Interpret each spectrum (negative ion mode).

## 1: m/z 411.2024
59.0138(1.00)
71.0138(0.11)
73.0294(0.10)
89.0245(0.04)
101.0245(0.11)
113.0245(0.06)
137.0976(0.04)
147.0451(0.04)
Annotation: Likely formula C21H32O8 ([M-H]-, ion C21H31O8-). Energy setting: 27.5.
Peak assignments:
  147.0451 C9H7O2-
  113.0245 C5H5O3-
  101.0245 C4H5O3-
  89.0245 C3H5O3-
  73.0294 C3H5O2-
  71.0138 C3H3O2-
  59.0138 C2H3O2-
Structure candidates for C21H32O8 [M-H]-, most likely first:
  CC(=O)OCC1OC(OC(C)C=CC2C(C)=CC(=O)CC2(C)C)C(O)C(O)C1O (29%)
  CC(=O)OC1C(OC(C)C=CC2C(C)=CC(=O)CC2(C)C)OC(CO)C(O)C1O (in silico) (3%)
  other (68%)

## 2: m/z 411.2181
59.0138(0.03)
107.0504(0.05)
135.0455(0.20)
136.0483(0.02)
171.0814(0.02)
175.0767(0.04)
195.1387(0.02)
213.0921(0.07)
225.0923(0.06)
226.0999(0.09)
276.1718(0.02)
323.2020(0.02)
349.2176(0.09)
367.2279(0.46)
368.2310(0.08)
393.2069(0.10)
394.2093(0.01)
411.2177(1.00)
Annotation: Ion formula C25H31O5-; adduct and structure open. Likely class: Stilbenes. Energy setting: 27.5.
Peak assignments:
  411.2177 C25H31O5- precursor
  393.2069 C25H29O4-
  367.2279 C24H31O3-
  349.2176 C24H29O2-
  226.0999 C15H14O2-•
  225.0923 C15H13O2-
  213.0921 C14H13O2-
  175.0767 C11H11O2-
  171.0814 C12H11O-
  135.0455 C8H7O2-
  107.0504 C7H7O-
  59.0138 C2H3O2-

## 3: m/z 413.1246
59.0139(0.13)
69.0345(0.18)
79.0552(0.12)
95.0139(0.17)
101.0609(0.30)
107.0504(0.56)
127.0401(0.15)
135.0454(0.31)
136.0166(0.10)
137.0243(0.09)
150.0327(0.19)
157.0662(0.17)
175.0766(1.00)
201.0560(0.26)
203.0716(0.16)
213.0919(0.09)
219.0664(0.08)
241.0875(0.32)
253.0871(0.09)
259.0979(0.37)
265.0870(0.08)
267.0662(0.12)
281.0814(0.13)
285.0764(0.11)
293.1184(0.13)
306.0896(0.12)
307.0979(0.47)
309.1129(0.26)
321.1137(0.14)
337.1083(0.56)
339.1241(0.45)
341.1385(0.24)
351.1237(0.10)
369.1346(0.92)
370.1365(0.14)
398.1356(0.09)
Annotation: Likely formula C22H22O8 ([M-H]-, ion C22H21O8-). Energy setting: 27.5.
Peak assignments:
  369.1346 C21H21O6-
  351.1237 C21H19O5-
  339.1241 C20H19O5-
  337.1083 C20H17O5-
  321.1137 C20H17O4-
  309.1129 C19H17O4-
  307.0979 C19H15O4-
  306.0896 C19H14O4-•
  293.1184 C19H17O3-
  285.0764 C16H13O5-
  281.0814 C17H13O4-
  267.0662 C16H11O4-
  265.0870 C17H13O3-
  259.0979 C15H15O4-
  253.0871 C16H13O3-
  241.0875 C15H13O3-
  219.0664 C12H11O4-
  213.0919 C14H13O2-
  203.0716 C12H11O3-
  201.0560 C12H9O3-
  175.0766 C11H11O2-
  157.0662 C11H9O-
  150.0327 C8H6O3-•
  137.0243 C7H5O3-
  135.0454 C8H7O2-
  127.0401 C6H7O3-
  107.0504 C7H7O-
  101.0609 C5H9O2-
  95.0139 C5H3O2-
  79.0552 C6H7-
  69.0345 C4H5O-
  59.0139 C2H3O2-

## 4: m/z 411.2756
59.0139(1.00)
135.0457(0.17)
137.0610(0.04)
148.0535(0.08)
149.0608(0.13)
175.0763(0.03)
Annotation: Tentative composition C23H39O6-. Energy setting: 27.5.
Peak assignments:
  149.0608 C9H9O2-
  135.0457 C8H7O2-
  59.0139 C2H3O2-

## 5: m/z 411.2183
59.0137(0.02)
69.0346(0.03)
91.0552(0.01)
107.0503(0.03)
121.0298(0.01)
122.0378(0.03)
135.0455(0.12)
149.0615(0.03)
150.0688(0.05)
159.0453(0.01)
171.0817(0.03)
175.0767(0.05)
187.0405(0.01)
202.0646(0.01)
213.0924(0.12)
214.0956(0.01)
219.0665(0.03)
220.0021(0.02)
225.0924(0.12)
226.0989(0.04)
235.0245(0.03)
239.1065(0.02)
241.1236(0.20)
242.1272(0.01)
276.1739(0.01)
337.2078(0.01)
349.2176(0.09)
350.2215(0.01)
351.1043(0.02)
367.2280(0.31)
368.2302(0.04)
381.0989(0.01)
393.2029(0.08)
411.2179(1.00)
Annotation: Ion formula C25H31O5-; adduct and structure open. Likely class: Stilbenes. Energy setting: 27.5.
Peak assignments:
  411.2179 C25H31O5- precursor
  367.2280 C24H31O3-
  349.2176 C24H29O2-
  241.1236 C16H17O2-
  225.0924 C15H13O2-
  219.0665 C12H11O4-
  213.0924 C14H13O2-
  175.0767 C11H11O2-
  171.0817 C12H11O-
  150.0688 C9H10O2-•
  149.0615 C9H9O2-
  135.0455 C8H7O2-
  107.0503 C7H7O-
  69.0346 C4H5O-
  59.0137 C2H3O2-

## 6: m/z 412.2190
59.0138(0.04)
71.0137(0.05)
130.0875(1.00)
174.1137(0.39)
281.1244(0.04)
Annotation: Formula only (level 4): ion C17H34NO10-; adduct uncertain. Energy setting: 27.5.
Peak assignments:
  174.1137 C8H16NO3-
  130.0875 C6H12NO2-
  71.0137 C3H3O2-

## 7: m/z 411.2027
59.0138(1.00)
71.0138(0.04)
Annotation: Ion formula C21H31O8-; adduct and structure open. Energy setting: 27.5.
Peak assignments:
  59.0138 C2H3O2-

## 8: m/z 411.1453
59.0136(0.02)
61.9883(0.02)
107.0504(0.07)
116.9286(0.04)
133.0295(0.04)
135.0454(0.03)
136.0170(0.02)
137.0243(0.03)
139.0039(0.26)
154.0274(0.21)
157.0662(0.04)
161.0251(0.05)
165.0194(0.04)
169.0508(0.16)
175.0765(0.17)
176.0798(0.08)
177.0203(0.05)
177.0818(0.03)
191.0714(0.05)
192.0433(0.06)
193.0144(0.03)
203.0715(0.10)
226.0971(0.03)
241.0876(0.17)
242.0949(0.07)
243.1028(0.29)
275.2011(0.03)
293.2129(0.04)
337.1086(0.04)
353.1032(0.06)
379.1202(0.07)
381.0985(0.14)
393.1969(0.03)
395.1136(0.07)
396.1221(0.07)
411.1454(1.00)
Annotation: Ion formula C23H23O7-; adduct and structure open. Energy setting: 27.5.
Peak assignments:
  411.1454 C23H23O7- precursor
  396.1221 C22H20O7-•
  395.1136 C22H19O7-
  381.0985 C21H17O7-
  379.1202 C22H19O6-
  353.1032 C20H17O6-
  337.1086 C20H17O5-
  243.1028 C15H15O3-
  242.0949 C15H14O3-•
  241.0876 C15H13O3-
  203.0715 C12H11O3-
  193.0144 C9H5O5-
  192.0433 C10H8O4-•
  191.0714 C11H11O3-
  177.0203 C9H5O4-
  175.0765 C11H11O2-
  169.0508 C8H9O4-
  165.0194 C8H5O4-
  161.0251 C9H5O3-
  157.0662 C11H9O-
  154.0274 C7H6O4-•
  137.0243 C7H5O3-
  135.0454 C8H7O2-
  133.0295 C8H5O2-
  107.0504 C7H7O-
  59.0136 C2H3O2-

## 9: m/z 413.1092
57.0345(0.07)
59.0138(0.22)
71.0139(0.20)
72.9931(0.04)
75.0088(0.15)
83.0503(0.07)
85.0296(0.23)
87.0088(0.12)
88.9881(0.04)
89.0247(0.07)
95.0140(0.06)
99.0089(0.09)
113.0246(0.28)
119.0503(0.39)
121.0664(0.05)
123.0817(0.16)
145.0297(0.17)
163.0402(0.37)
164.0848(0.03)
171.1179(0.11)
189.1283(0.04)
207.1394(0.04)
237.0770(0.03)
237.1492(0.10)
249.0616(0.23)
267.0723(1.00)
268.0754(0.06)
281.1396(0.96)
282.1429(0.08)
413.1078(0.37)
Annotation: Ion formula C18H21O11-; adduct and structure open. Energy setting: 27.5.
Peak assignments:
  413.1078 C18H21O11- precursor
  281.1396 C15H21O5-
  267.0723 C9H15O9-
  249.0616 C9H13O8-
  171.1179 C13H15-
  163.0402 C9H7O3-
  145.0297 C9H5O2-
  123.0817 C8H11O-
  121.0664 C8H9O-
  119.0503 C8H7O-
  113.0246 C5H5O3-
  99.0089 C4H3O3-
  95.0140 C5H3O2-
  89.0247 C3H5O3-
  88.9881 C2HO4-
  87.0088 C3H3O3-
  85.0296 C4H5O2-
  83.0503 C5H7O-
  75.0088 C2H3O3-
  72.9931 C2HO3-
  71.0139 C3H3O2-
  59.0138 C2H3O2-
  57.0345 C3H5O-

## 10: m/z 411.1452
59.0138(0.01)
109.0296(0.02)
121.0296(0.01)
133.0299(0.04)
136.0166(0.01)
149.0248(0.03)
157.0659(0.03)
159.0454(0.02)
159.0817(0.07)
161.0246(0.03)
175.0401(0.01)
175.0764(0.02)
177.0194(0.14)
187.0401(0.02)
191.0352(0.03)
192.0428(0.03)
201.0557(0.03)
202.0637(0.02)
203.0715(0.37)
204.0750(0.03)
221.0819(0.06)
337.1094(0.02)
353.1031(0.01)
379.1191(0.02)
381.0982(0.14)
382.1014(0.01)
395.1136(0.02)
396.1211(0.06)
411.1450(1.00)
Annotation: Likely formula C23H24O7 ([M-H]-, ion C23H23O7-). Energy setting: 27.5.
Peak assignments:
  411.1450 C23H23O7- precursor
  396.1211 C22H20O7-•
  395.1136 C22H19O7-
  381.0982 C21H17O7-
  379.1191 C22H19O6-
  337.1094 C20H17O5-
  221.0819 C12H13O4-
  203.0715 C12H11O3-
  201.0557 C12H9O3-
  191.0352 C10H7O4-
  187.0401 C11H7O3-
  177.0194 C9H5O4-
  175.0764 C11H11O2-
  161.0246 C9H5O3-
  159.0817 C11H11O-
  159.0454 C10H7O2-
  157.0659 C11H9O-
  149.0248 C8H5O3-
  133.0299 C8H5O2-
  109.0296 C6H5O2-
  59.0138 C2H3O2-
Structure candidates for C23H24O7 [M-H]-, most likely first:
  COc1cc2c(cc1OC)C1C(=O)c3ccc(O)c(CC=C(C)C)c3OC1C(O)O2 (in silico) (12%)
  other (88%)

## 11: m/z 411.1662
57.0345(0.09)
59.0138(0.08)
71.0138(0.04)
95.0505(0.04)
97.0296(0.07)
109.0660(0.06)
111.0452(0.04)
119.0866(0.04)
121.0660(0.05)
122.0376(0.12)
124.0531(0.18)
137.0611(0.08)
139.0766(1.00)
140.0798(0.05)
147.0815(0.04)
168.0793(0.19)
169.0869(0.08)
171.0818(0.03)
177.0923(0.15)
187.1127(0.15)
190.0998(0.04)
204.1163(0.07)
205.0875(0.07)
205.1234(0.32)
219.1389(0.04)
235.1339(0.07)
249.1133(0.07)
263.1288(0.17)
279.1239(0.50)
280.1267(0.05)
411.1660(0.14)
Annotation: Likely formula C20H28O9 ([M-H]-, ion C20H27O9-). Energy setting: 27.5.
Peak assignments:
  411.1660 C20H27O9- precursor
  279.1239 C15H19O5-
  263.1288 C15H19O4-
  249.1133 C14H17O4-
  235.1339 C14H19O3-
  219.1389 C14H19O2-
  205.1234 C13H17O2-
  205.0875 C12H13O3-
  187.1127 C13H15O-
  177.0923 C11H13O2-
  169.0869 C9H13O3-
  168.0793 C9H12O3-•
  139.0766 C8H11O2-
  137.0611 C8H9O2-
  124.0531 C7H8O2-•
  122.0376 C7H6O2-•
  121.0660 C8H9O-
  119.0866 C9H11-
  109.0660 C7H9O-
  97.0296 C5H5O2-
  59.0138 C2H3O2-
  57.0345 C3H5O-
Structure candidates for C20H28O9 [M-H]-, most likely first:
  CC(C=CC1(O)C2(C)COC1(C)CC(=O)C2)=CC(=O)OC1OCC(O)C(O)C1O (in silico) (9%)
  CC(C=CC1(O)C(C)=CC(=O)CC1(C)COC1OCC(O)C(O)C1O)=CC(=O)O (in silico) (8%)
  other (83%)

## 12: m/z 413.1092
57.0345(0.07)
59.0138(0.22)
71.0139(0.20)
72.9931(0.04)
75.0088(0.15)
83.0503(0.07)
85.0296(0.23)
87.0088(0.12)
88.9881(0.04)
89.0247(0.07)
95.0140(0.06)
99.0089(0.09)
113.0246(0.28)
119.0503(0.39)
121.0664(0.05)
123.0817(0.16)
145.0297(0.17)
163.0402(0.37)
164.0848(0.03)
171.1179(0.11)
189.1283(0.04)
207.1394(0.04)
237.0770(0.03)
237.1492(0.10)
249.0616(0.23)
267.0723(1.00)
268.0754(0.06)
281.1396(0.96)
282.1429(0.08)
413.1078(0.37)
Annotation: Ion formula C18H21O11-; adduct and structure open. Energy setting: 27.5.
Peak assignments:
  413.1078 C18H21O11- precursor
  281.1396 C15H21O5-
  267.0723 C9H15O9-
  249.0616 C9H13O8-
  171.1179 C13H15-
  163.0402 C9H7O3-
  145.0297 C9H5O2-
  123.0817 C8H11O-
  121.0664 C8H9O-
  119.0503 C8H7O-
  113.0246 C5H5O3-
  99.0089 C4H3O3-
  95.0140 C5H3O2-
  89.0247 C3H5O3-
  88.9881 C2HO4-
  87.0088 C3H3O3-
  85.0296 C4H5O2-
  83.0503 C5H7O-
  75.0088 C2H3O3-
  72.9931 C2HO3-
  71.0139 C3H3O2-
  59.0138 C2H3O2-
  57.0345 C3H5O-

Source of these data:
Study organism: Amorpha fruticosa
MS platform: Q Exactive
Study: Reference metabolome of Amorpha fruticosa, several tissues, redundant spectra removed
